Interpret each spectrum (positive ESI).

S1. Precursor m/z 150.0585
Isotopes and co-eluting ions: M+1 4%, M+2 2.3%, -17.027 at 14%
104.0529 100 C4H10NS+ loss of CH2O2
56.0499 72 C3H6N+ loss of C2H6O2S
133.0319 65 C5H9O2S+ loss of NH3
61.0109 27 C2H5S+ loss of C3H7NO2
102.0551 26 C4H8NO2+ loss of CH4S
150.0583 16 C5H12NO2S+ precursor
87.0264 7 C4H7S+ loss of CH5NO2
74.0601 6 C3H8NO+ loss of C2H4OS
74.0237 3 C2H4NO2+ loss of C3H8S
85.0286 2 C4H5O2+ loss of CH7NS
Level 2: Methionine | C5H11NO2S | [M+H]+ | CSCCC(N)C(=O)O. It comes off at 7.3 min. CE 30.

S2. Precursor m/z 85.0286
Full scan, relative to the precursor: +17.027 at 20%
85.0285 100 C4H5O2+ precursor
57.0339 37 C3H5O+ loss of CO
55.0182 10 C3H3O+ loss of CH2O
The ion is C4H5O2+. Possibly formed in the source. It comes off at 7.4 min. CE 30.

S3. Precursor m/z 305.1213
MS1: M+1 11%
305.1211 100 C11H22NaO8+ precursor
143.0345 2 C6H7O4+ loss of C5H15NaO4
125.0232 2 C6H5O3+ loss of C5H17NaO5
85.0286 1 C4H5O2+
Ion C11H22NaO8+, likely [M+Na]+ of C11H22O8; structure open. This ion alone may not settle the call. It comes off at 7.3 min. CE 30.

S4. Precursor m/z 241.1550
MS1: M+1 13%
241.1548 100 C12H21N2O3+ precursor
196.0967 1 C10H14NO3+ loss of C2H7N
128.1071 1 C7H14NO+ loss of C5H7NO2
58.0654 1 C3H8N+ loss of C9H13NO3
84.0809 1 C5H10N+ loss of C7H11NO3
The ion is C12H21N2O3+. It comes off at 7.3 min. CE 30.

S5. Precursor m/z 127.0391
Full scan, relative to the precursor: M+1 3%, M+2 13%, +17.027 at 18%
69.0337 100 C4H5O+ loss of C2H2O2
127.0392 15 C6H7O3+ precursor
99.0442 10 C5H7O2+ loss of CO
109.0285 8 C6H5O2+ loss of H2O
97.0288 7 C5H5O2+ loss of CH2O
55.0183 5 C3H3O+ loss of C3H4O2
81.0335 5 C5H5O+ loss of CH2O2
53.0389 4
86.1143 2
The ion is C6H7O3+. Possibly formed in the source. It comes off at 7.4 min. CE 30.

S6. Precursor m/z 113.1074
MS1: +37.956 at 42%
113.1075 100 C6H13N2+ precursor
70.0653 28 C4H8N+ loss of C2H5N
96.0811 27 C6H10N+ loss of NH3
56.0499 4 C3H6N+ loss of C3H7N
96.0442 3
95.0127 3
108.9890 3
The ion is C6H13N2+. It comes off at 7.3 min. CE 30.

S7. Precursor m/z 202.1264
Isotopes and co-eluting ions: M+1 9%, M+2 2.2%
202.1262 100 C10H20NOS+ precursor
138.1279 37 C9H16N+ (piece *CCCCCCCCC#N)
93.0700 13 C7H9+ loss of C3H11NOS
65.0058 8
121.1015 6 C9H13+ loss of CH7NOS
96.0807 5 C6H10N+ (piece *CCCCCC#N)
82.0652 5 C5H8N+ (piece *CCCCC#N)
79.0543 4 C6H7+ loss of C4H13NOS
81.0702 3 C6H9+ loss of C4H11NOS
95.0857 3 C7H11+ loss of C3H9NOS
67.0544 2
72.0808 2
58.0653 1
[M+H]+, C10H19NOS, CS(=O)CCCCCCCCC#N, 9-methanesulfinylnonanenitrile [level 2]. (Organosulfur compounds / Sulfoxides). It comes off at 7.3 min. CE 30.

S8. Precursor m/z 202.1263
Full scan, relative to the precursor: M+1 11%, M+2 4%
202.1262 100 C10H20NOS+ precursor
138.1279 40 C9H16N+ (piece *CCCCCCCCC#N)
93.0700 16 C7H9+ loss of C3H11NOS
65.0058 10
121.1015 8 C9H13+ loss of CH7NOS
82.0653 6 C5H8N+ (piece *CCCCC#N)
96.0807 6 C6H10N+ (piece *CCCCCC#N)
95.0855 5 C7H11+ loss of C3H9NOS
79.0543 4 C6H7+ loss of C4H13NOS
81.0701 4 C6H9+ loss of C4H11NOS
72.0810 2
58.0654 2
67.0547 1
70.0652 1
Neutral formula C10H19NOS ([M+H]+); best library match 9-methanesulfinylnonanenitrile, SMILES CS(=O)CCCCCCCCC#N. It comes off at 7.2 min. CE 30.

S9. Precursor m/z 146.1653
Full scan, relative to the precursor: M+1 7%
72.0809 100 C4H10N+ (piece *CCCCN)
112.1123 26
61.0109 16
101.0419 14
129.1386 14 C7H17N2+ loss of NH3
98.0600 14
55.0544 13 C4H7+ loss of C3H13N3
146.1653 12 C7H20N3+ precursor
87.0263 11
82.0652 7
100.0755 5
58.0654 5 C3H8N+ loss of C4H12N2
86.0601 4
67.0001 3
129.0374 3
Level 2: spermidine | C7H19N3 | [M+H]+ | NCCCCNCCCN. It comes off at 7.3 min. CE 30.

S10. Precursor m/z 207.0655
175.0392 100 C10H7O3+ loss of CH4O
147.0442 50 C9H7O2+ loss of C2H4O2
119.0493 43 C8H7O+ loss of C3H4O3
207.0655 43 C11H11O4+ precursor
122.9247 30
85.0286 20 C4H5O2+ loss of C7H6O2
91.0544 14 C7H7+ loss of C4H4O4
157.0400 5
148.0686 4
179.0706 4
60.0811 3
62.0604 2
The ion is C11H11O4+. It comes off at 7.1 min. CE 30.

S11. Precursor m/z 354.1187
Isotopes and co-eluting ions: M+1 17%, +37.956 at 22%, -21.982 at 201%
207.0654 100 C11H11O4+ loss of C5H9NO4
175.0392 43 C10H7O3+ loss of C6H13NO5
147.0445 10 C9H7O2+
119.0490 5 C8H7O+
215.9879 5
The ion is C16H20NO8+. It comes off at 7.2 min. CE 30.

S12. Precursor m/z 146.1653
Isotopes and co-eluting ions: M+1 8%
72.0810 100 C4H10N+ (piece *CCCCN)
112.1127 21
129.1387 13 C7H17N2+ loss of NH3
61.0109 11
55.0545 7 C4H7+ loss of C3H13N3
146.1644 7 C7H20N3+ precursor
87.0262 5
82.0653 5
58.0655 4 C3H8N+ loss of C4H12N2
101.0419 4
75.0268 4
129.0363 4
98.0598 3
[M+H]+ of spermidine (C7H19N3); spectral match. NCCCCNCCCN. It comes off at 7.1 min. CE 30.

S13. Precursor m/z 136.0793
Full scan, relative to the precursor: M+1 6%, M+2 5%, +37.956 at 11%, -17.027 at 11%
72.0809 100 C4H10N+ loss of CH4OS
119.0526 14 C5H11OS+ loss of NH3
70.0653 10 C4H8N+ loss of CH6OS
101.0422 7 C5H9S+ loss of H2O + NH3
136.0786 3 C5H14NOS+ precursor
55.0547 2
The ion is C5H14NOS+. It comes off at 7.3 min. CE 30.

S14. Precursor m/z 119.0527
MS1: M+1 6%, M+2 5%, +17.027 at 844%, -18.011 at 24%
119.0527 100 C5H11OS+ precursor
55.0546 71 C4H7+ loss of CH4OS
65.0059 14 CH5OS+ loss of C4H6
91.0214 6 C3H7OS+ loss of C2H4
62.9901 4 CH3OS+ loss of C4H8
The ion is C5H11OS+. It comes off at 7.3 min. CE 30.

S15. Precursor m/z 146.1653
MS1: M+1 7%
72.0809 100 C4H10N+ (piece *CCCCN)
112.1120 27
55.0545 20 C4H7+ loss of C3H13N3
61.0109 16
101.0419 16
87.0263 15
82.0649 14
146.1653 7 C7H20N3+ precursor
98.0600 6
129.1390 6 C7H17N2+ loss of NH3
75.0917 6 C3H11N2+ loss of C4H9N
58.0654 5 C3H8N+ loss of C4H12N2
86.0600 4
129.0371 4
86.0313 4
81.0339 4
[M+H]+, C7H19N3, NCCCCNCCCN, spermidine [level 2]. It comes off at 7.4 min. CE 30.

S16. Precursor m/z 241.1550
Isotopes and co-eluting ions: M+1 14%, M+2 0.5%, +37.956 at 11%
241.1549 100 C12H21N2O3+ precursor
196.0972 1 C10H14NO3+ loss of C2H7N
128.1072 1 C7H14NO+ loss of C5H7NO2
58.0655 1 C3H8N+ loss of C9H13NO3
84.0808 1 C5H10N+ loss of C7H11NO3
196.0638 1
The ion is C12H21N2O3+. It comes off at 7.2 min. CE 30.

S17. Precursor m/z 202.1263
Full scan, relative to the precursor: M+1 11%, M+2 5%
202.1262 100 C10H20NOS+ precursor
138.1279 41 C9H16N+ loss of CH4OS
93.0700 16 C7H9+ loss of C3H11NOS
65.0058 9
121.1013 8 C9H13+ loss of CH7NOS
82.0652 6 C5H8N+ loss of C5H12OS
96.0808 5 C6H10N+ loss of C4H10OS
79.0542 5 C6H7+ loss of C4H13NOS
95.0856 3 C7H11+ loss of C3H9NOS
81.0699 3 C6H9+ loss of C4H11NOS
58.0653 2
72.0808 2
67.0543 2
55.0545 1
56.0498 1
97.1012 1
110.0968 1
84.0808 1
[M+H]+ of C10H19NOS. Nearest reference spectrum 9-methanesulfinylnonanenitrile, CS(=O)CCCCCCCCC#N; the fit is partial, so an isomer is as likely. It comes off at 7.1 min. CE 30.

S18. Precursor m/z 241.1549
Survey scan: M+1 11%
241.1548 100 C12H21N2O3+ precursor
196.0965 1 C10H14NO3+ loss of C2H7N
58.0655 1 C3H8N+ loss of C9H13NO3
128.1069 1 C7H14NO+ loss of C5H7NO2
84.0810 1 C5H10N+ loss of C7H11NO3
196.0645 1
The ion is C12H21N2O3+. It comes off at 7.3 min. CE 30.

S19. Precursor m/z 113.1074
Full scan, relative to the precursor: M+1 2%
113.1073 100 C6H13N2+ precursor
96.0808 32 C6H10N+ loss of NH3
70.0652 24 C4H8N+ loss of C2H5N
58.0653 4 C3H8N+ loss of C3H5N
56.0498 3 C3H6N+ loss of C3H7N
84.0810 3 C5H10N+ loss of CH3N
96.0443 2
68.0500 2 C4H6N+ loss of C2H7N
73.0051 2
Ion C6H13N2+, likely [M+H]+ of C6H12N2; structure open. It comes off at 7.1 min. CE 30.

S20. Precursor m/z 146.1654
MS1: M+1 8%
72.0809 100 C4H10N+ loss of C3H10N2
112.1122 24
55.0547 20 C4H7+ loss of C3H13N3
100.0761 19
82.0653 14
129.1392 13 C7H17N2+ loss of NH3
61.0111 12
146.1660 11 C7H20N3+ precursor
101.0423 11
58.0656 4 C3H8N+ loss of C4H12N2
98.0602 4
129.0374 3
81.0337 3
67.0146 3
96.8902 3
[M+H]+ of C7H19N3: spermidine, NCCCCNCCCN, or an isomer much like it. Likely class: Organonitrogen compounds. It comes off at 7.2 min. CE 30.
Candidates for C7H19N3 [M+H]+, with the chance of each: spermidine, NCCCCNCCCN, p=0.45 | other, p=0.55

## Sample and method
Source: Arabidopsis thaliana
Instrument: Thermo Q Exactive HF hybrid Orbitrap
Run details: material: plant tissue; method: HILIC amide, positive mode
Study: Arabidopsis Nit1 knockout metabolomics
